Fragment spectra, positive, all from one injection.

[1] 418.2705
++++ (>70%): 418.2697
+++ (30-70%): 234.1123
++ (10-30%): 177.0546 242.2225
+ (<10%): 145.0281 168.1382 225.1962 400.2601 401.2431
Ion C23H36N3O4+, likely [M+H]+ of C23H35N3O4; structure open. Likely class: Phenols. Confidence 0.98. Retention 4.6 min.
Fragment ions: m/z 418.2697 C23H36N3O4+ (precursor); m/z 401.2431 C23H33N2O4+ loss of NH3; m/z 242.2225 C13H28N3O+; m/z 234.1123 C13H16NO3+; m/z 177.0546 C10H9O3+; m/z 168.1382 C10H18NO+
Chance of each structure for C23H35N3O4 [M+H]+: 13% COc1cc(C=CC(=O)NCCCNCCCCNC(=O)C2CCCC2)ccc1O (in silico); 3% C=CCCCC(=O)NCCCCNCCCNC(=O)C=Cc1ccc(O)c(OC)c1 (in silico); 84% not listed

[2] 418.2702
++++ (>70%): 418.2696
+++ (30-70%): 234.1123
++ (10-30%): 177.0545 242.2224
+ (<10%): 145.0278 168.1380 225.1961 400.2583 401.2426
Ion C23H36N3O4+, likely [M+H]+ of C23H35N3O4; structure open. Likely class: Phenols. Confidence 0.98. Retention 4.7 min.
Fragment ions: m/z 418.2696 C23H36N3O4+ (precursor); m/z 401.2426 C23H33N2O4+ loss of NH3; m/z 242.2224 C13H28N3O+; m/z 234.1123 C13H16NO3+; m/z 177.0545 C10H9O3+; m/z 168.1380 C10H18NO+
Chance of each structure for C23H35N3O4 [M+H]+: 13% COc1cc(C=CC(=O)NCCCNCCCCNC(=O)C2CCCC2)ccc1O (in silico); 3% C=CCCCC(=O)NCCCCNCCCNC(=O)C=Cc1ccc(O)c(OC)c1 (in silico); 84% not listed

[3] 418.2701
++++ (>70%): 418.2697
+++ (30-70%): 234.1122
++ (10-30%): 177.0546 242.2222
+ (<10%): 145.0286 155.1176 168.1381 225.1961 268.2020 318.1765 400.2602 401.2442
Ion C23H36N3O4+, likely [M+H]+ of C23H35N3O4; structure open. Likely class: Phenols. Confidence 0.98. Retention 4.7 min.
Fragment ions: m/z 418.2697 C23H36N3O4+ (precursor); m/z 242.2222 C13H28N3O+; m/z 234.1122 C13H16NO3+; m/z 177.0546 C10H9O3+; m/z 168.1381 C10H18NO+
Chance of each structure for C23H35N3O4 [M+H]+: 13% COc1cc(C=CC(=O)NCCCNCCCCNC(=O)C2CCCC2)ccc1O (in silico); 3% C=CCCCC(=O)NCCCCNCCCNC(=O)C=Cc1ccc(O)c(OC)c1 (in silico); 84% not listed

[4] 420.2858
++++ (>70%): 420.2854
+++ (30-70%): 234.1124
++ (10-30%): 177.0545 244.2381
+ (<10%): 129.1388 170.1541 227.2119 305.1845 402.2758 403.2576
Ion C23H38N3O4+, likely [M+H]+ of C23H37N3O4; structure open. Confidence 0.99. Retention 4.7 min.
Fragment ions: m/z 420.2854 C23H38N3O4+ (precursor); m/z 244.2381 C13H30N3O+; m/z 234.1124 C13H16NO3+; m/z 177.0545 C10H9O3+
Chance of each structure for C23H37N3O4 [M+H]+: 8% CCCCCC(=O)NCCCCNCCCNC(=O)C=Cc1ccc(O)c(OC)c1 (in silico); 7% COc1cc(C=CC(=O)NCCCNCCCCNC(=O)C(C)C(C)C)ccc1O (in silico); 85% not listed

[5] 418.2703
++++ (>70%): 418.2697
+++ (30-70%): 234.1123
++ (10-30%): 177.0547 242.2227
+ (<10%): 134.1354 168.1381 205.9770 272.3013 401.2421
Ion C23H36N3O4+, likely [M+H]+ of C23H35N3O4; structure open. Likely class: Phenols. Confidence 0.98. Retention 4.7 min.
Fragment ions: m/z 418.2697 C23H36N3O4+ (precursor); m/z 242.2227 C13H28N3O+; m/z 234.1123 C13H16NO3+; m/z 177.0547 C10H9O3+; m/z 168.1381 C10H18NO+
Chance of each structure for C23H35N3O4 [M+H]+: 13% COc1cc(C=CC(=O)NCCCNCCCCNC(=O)C2CCCC2)ccc1O (in silico); 3% C=CCCCC(=O)NCCCCNCCCNC(=O)C=Cc1ccc(O)c(OC)c1 (in silico); 84% not listed

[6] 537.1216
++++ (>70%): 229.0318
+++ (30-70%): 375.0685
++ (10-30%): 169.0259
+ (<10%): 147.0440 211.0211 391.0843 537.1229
Ion C22H26NaO14+, likely [M+Na]+ of C22H26O14; structure open. Confidence 0.99. Retention 4.7 min.
Fragment ions: m/z 537.1229 C22H26NaO14+ (precursor); m/z 391.0843 C13H20NaO12+; m/z 375.0685 C16H16NaO9+; m/z 229.0318 C7H10NaO7+; m/z 169.0259 C9H6NaO2+

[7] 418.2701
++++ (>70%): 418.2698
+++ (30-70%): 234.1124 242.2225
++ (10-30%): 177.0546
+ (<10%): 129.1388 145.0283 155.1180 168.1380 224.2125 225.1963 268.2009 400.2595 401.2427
Ion C23H36N3O4+, likely [M+H]+ of C23H35N3O4; structure open. Likely class: Phenols. Confidence 0.98. Retention 4.7 min.
Fragment ions: m/z 418.2698 C23H36N3O4+ (precursor); m/z 401.2427 C23H33N2O4+ loss of NH3; m/z 400.2595 C23H34N3O3+ loss of H2O; m/z 242.2225 C13H28N3O+; m/z 234.1124 C13H16NO3+; m/z 225.1963 C13H25N2O+; m/z 177.0546 C10H9O3+; m/z 168.1380 C10H18NO+; m/z 145.0283 C9H5O2+
Chance of each structure for C23H35N3O4 [M+H]+: 13% COc1cc(C=CC(=O)NCCCNCCCCNC(=O)C2CCCC2)ccc1O (in silico); 3% C=CCCCC(=O)NCCCCNCCCNC(=O)C=Cc1ccc(O)c(OC)c1 (in silico); 84% not listed

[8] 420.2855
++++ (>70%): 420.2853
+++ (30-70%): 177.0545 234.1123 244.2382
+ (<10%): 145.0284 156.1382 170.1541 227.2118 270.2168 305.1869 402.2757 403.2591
Ion C23H38N3O4+, likely [M+H]+ of C23H37N3O4; structure open. Confidence 0.99. Retention 4.7 min.
Fragment ions: m/z 420.2853 C23H38N3O4+ (precursor); m/z 403.2591 C23H35N2O4+ loss of NH3; m/z 244.2382 C13H30N3O+; m/z 234.1123 C13H16NO3+; m/z 227.2118 C13H27N2O+; m/z 177.0545 C10H9O3+; m/z 170.1541 C10H20NO+; m/z 145.0284 C9H5O2+
Chance of each structure for C23H37N3O4 [M+H]+: 8% CCCCCC(=O)NCCCCNCCCNC(=O)C=Cc1ccc(O)c(OC)c1 (in silico); 7% COc1cc(C=CC(=O)NCCCNCCCCNC(=O)C(C)C(C)C)ccc1O (in silico); 85% not listed

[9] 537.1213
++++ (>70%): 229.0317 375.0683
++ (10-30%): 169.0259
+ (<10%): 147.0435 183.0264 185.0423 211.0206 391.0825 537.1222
Ion C22H26NaO14+, likely [M+Na]+ of C22H26O14; structure open. Confidence 0.99. Retention 4.7 min.
Fragment ions: m/z 537.1222 C22H26NaO14+ (precursor); m/z 375.0683 C16H16NaO9+; m/z 229.0317 C7H10NaO7+; m/z 169.0259 C9H6NaO2+; m/z 147.0435 C9H7O2+

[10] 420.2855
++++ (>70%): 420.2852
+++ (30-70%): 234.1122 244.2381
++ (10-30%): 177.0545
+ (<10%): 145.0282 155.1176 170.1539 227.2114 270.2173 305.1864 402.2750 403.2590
Ion C23H38N3O4+, likely [M+H]+ of C23H37N3O4; structure open. Confidence 0.99. Retention 4.7 min.
Fragment ions: m/z 420.2852 C23H38N3O4+ (precursor); m/z 403.2590 C23H35N2O4+ loss of NH3; m/z 402.2750 C23H36N3O3+ loss of H2O; m/z 244.2381 C13H30N3O+; m/z 234.1122 C13H16NO3+; m/z 227.2114 C13H27N2O+; m/z 177.0545 C10H9O3+; m/z 170.1539 C10H20NO+; m/z 145.0282 C9H5O2+
Chance of each structure for C23H37N3O4 [M+H]+: 8% CCCCCC(=O)NCCCCNCCCNC(=O)C=Cc1ccc(O)c(OC)c1 (in silico); 7% COc1cc(C=CC(=O)NCCCNCCCCNC(=O)C(C)C(C)C)ccc1O (in silico); 85% not listed

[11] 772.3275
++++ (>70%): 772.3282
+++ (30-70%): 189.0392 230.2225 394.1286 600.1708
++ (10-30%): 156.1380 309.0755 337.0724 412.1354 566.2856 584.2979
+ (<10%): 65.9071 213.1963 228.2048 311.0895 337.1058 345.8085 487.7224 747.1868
No confident match or formula. Retention 4.7 min.

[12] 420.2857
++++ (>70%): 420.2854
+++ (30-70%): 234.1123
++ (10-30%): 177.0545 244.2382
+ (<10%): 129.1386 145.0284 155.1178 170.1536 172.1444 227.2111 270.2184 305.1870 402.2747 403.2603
Ion C23H38N3O4+, likely [M+H]+ of C23H37N3O4; structure open. Confidence 0.99. Retention 4.8 min.
Fragment ions: m/z 420.2854 C23H38N3O4+ (precursor); m/z 403.2603 C23H35N2O4+ loss of NH3; m/z 402.2747 C23H36N3O3+ loss of H2O; m/z 244.2382 C13H30N3O+; m/z 234.1123 C13H16NO3+; m/z 177.0545 C10H9O3+; m/z 170.1536 C10H20NO+; m/z 145.0284 C9H5O2+
Chance of each structure for C23H37N3O4 [M+H]+: 8% CCCCCC(=O)NCCCCNCCCNC(=O)C=Cc1ccc(O)c(OC)c1 (in silico); 7% COc1cc(C=CC(=O)NCCCNCCCCNC(=O)C(C)C(C)C)ccc1O (in silico); 85% not listed

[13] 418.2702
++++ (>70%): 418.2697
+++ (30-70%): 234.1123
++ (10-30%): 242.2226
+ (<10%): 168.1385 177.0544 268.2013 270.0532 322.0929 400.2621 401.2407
Ion C23H36N3O4+, likely [M+H]+ of C23H35N3O4; structure open. Confidence 0.98. Retention 4.8 min.
Fragment ions: m/z 418.2697 C23H36N3O4+ (precursor); m/z 242.2226 C13H28N3O+; m/z 234.1123 C13H16NO3+; m/z 177.0544 C10H9O3+; m/z 168.1385 C10H18NO+
Chance of each structure for C23H35N3O4 [M+H]+: 13% COc1cc(C=CC(=O)NCCCNCCCCNC(=O)C2CCCC2)ccc1O (in silico); 3% C=CCCCC(=O)NCCCCNCCCNC(=O)C=Cc1ccc(O)c(OC)c1 (in silico); 84% not listed

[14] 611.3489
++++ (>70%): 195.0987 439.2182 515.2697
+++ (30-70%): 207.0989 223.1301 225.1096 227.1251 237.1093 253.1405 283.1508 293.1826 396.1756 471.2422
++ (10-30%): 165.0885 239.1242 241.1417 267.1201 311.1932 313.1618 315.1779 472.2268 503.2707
No annotation. Retention 4.8 min.

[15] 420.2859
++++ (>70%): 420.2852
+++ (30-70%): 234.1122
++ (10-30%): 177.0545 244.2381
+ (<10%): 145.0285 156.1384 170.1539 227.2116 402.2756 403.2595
Ion C23H38N3O4+, likely [M+H]+ of C23H37N3O4; structure open. Confidence 0.99. Retention 4.8 min.
Fragment ions: m/z 420.2852 C23H38N3O4+ (precursor); m/z 403.2595 C23H35N2O4+ loss of NH3; m/z 244.2381 C13H30N3O+; m/z 234.1122 C13H16NO3+; m/z 177.0545 C10H9O3+; m/z 170.1539 C10H20NO+; m/z 156.1384 C9H18NO+
Chance of each structure for C23H37N3O4 [M+H]+: 8% CCCCCC(=O)NCCCCNCCCNC(=O)C=Cc1ccc(O)c(OC)c1 (in silico); 7% COc1cc(C=CC(=O)NCCCNCCCCNC(=O)C(C)C(C)C)ccc1O (in silico); 85% not listed

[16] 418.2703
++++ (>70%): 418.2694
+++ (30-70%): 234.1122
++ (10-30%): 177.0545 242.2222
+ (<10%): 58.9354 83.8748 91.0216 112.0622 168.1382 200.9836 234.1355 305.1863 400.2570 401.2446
Ion C23H36N3O4+, likely [M+H]+ of C23H35N3O4; structure open. Likely class: Phenols. Confidence 0.97. Retention 4.8 min.
Fragment ions: m/z 418.2694 C23H36N3O4+ (precursor); m/z 401.2446 C23H33N2O4+ loss of NH3; m/z 242.2222 C13H28N3O+; m/z 234.1122 C13H16NO3+; m/z 177.0545 C10H9O3+; m/z 168.1382 C10H18NO+
Chance of each structure for C23H35N3O4 [M+H]+: 13% COc1cc(C=CC(=O)NCCCNCCCCNC(=O)C2CCCC2)ccc1O (in silico); 3% C=CCCCC(=O)NCCCCNCCCNC(=O)C=Cc1ccc(O)c(OC)c1 (in silico); 84% not listed

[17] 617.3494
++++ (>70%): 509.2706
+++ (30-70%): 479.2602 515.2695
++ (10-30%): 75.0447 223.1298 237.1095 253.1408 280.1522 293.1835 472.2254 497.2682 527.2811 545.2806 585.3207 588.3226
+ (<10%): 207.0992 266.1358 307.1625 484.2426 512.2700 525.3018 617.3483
No confident match or formula. Retention 4.8 min.

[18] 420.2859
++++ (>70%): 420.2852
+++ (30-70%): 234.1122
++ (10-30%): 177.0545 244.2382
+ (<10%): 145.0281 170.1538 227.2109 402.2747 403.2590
Ion C23H38N3O4+, likely [M+H]+ of C23H37N3O4; structure open. Confidence 0.99. Retention 4.8 min.
Fragment ions: m/z 420.2852 C23H38N3O4+ (precursor); m/z 403.2590 C23H35N2O4+ loss of NH3; m/z 244.2382 C13H30N3O+; m/z 234.1122 C13H16NO3+; m/z 177.0545 C10H9O3+; m/z 170.1538 C10H20NO+
Chance of each structure for C23H37N3O4 [M+H]+: 8% CCCCCC(=O)NCCCCNCCCNC(=O)C=Cc1ccc(O)c(OC)c1 (in silico); 7% COc1cc(C=CC(=O)NCCCNCCCCNC(=O)C(C)C(C)C)ccc1O (in silico); 85% not listed

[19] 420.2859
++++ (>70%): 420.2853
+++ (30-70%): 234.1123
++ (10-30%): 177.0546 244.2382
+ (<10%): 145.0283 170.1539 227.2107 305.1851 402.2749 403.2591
Ion C23H38N3O4+, likely [M+H]+ of C23H37N3O4; structure open. Confidence 0.99. Retention 4.8 min.
Fragment ions: m/z 420.2853 C23H38N3O4+ (precursor); m/z 403.2591 C23H35N2O4+ loss of NH3; m/z 244.2382 C13H30N3O+; m/z 234.1123 C13H16NO3+; m/z 177.0546 C10H9O3+; m/z 170.1539 C10H20NO+
Chance of each structure for C23H37N3O4 [M+H]+: 8% CCCCCC(=O)NCCCCNCCCNC(=O)C=Cc1ccc(O)c(OC)c1 (in silico); 7% COc1cc(C=CC(=O)NCCCNCCCCNC(=O)C(C)C(C)C)ccc1O (in silico); 85% not listed

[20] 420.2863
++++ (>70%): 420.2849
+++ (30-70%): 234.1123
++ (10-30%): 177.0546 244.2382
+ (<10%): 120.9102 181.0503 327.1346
Ion C23H38N3O4+, likely [M+H]+ of C23H37N3O4; structure open. Confidence 0.97. Retention 4.8 min.
Fragment ions: m/z 420.2849 C23H38N3O4+ (precursor); m/z 244.2382 C13H30N3O+; m/z 234.1123 C13H16NO3+; m/z 181.0503 C9H9O4+; m/z 177.0546 C10H9O3+
Chance of each structure for C23H37N3O4 [M+H]+: 8% CCCCCC(=O)NCCCCNCCCNC(=O)C=Cc1ccc(O)c(OC)c1 (in silico); 7% COc1cc(C=CC(=O)NCCCNCCCCNC(=O)C(C)C(C)C)ccc1O (in silico); 85% not listed

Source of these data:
Sample origin: Tradescantia pallida
Acquired on: Orbitrap Fusion
Sample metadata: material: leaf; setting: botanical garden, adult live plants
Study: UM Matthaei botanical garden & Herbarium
Tags: Plant peptides
Accession: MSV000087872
